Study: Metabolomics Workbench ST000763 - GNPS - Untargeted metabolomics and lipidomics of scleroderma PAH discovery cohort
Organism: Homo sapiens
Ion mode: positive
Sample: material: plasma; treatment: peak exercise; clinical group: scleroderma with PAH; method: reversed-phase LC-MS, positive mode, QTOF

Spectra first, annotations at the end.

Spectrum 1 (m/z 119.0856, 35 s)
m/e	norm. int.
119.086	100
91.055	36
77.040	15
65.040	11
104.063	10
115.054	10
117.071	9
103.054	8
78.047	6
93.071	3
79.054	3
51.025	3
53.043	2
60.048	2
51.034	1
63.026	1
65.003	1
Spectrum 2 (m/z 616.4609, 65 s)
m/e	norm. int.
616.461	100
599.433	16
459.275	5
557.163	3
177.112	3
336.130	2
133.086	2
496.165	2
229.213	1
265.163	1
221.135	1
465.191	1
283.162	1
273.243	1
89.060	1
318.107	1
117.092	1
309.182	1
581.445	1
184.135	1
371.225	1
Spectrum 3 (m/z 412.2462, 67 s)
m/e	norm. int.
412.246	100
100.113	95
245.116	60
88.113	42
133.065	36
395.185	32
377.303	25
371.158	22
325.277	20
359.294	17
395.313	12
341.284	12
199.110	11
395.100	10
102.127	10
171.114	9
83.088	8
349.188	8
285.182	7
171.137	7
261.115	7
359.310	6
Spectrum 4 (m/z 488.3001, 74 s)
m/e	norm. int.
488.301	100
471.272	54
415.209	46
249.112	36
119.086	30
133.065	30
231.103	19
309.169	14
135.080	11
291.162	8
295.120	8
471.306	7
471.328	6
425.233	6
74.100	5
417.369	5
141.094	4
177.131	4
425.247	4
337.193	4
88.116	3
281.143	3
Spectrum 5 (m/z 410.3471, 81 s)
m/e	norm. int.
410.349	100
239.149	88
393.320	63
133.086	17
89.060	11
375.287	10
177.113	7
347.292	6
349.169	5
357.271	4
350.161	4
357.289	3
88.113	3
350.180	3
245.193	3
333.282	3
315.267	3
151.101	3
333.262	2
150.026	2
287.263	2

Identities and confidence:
1 (119.0856): Fragment formulas: 103.054 C8H7+, 91.055 C7H7+, 79.054 C6H7+. The ion is C9H11+. Likely class: Benzene and substituted derivatives.
2 (616.4609): Likely formula C30H62O11 ([M+NH4]+, ion C30H66NO11+). Likely class: Organooxygen compounds.
Structure candidates for C30H62O11 [M+NH4]+, most likely first: CCCCCCCCCCOCCOCCOCCOCCOCCOCCOCCOCCOCCOCCO (0.45) | CCCCCCC(CCC)OCCOCCOCCOCCOCCOCCOCCOCCOCCOCCO (0.05) | none of these (0.50)
3 (412.2462): No confident match or formula.
4 (488.3001): Ion formula probably C28H42NO6+.
5 (410.3471): Fragment formulas: 393.320 C21H45O6+, 239.149 C10H23O6+. Likely formula C21H44O6 ([M+NH4]+, ion C21H48NO6+).
Structure candidates for C21H44O6 [M+NH4]+, most likely first: 2-[2-[2-[2-(2-undecoxyethoxy)ethoxy]ethoxy]ethoxy]ethanol, CCCCCCCCCCCOCCOCCOCCOCCOCCO (0.30) | CCCCCCCC(C)CCOCCOCCOCCOCCOCCO (0.05) | CCCCCCCCCC(C)OCCOCCOCCOCCOCCO (0.04) | CCCCCCCCC(C)COCCOCCOCCOCCOCCO (0.03) | none of these (0.58)
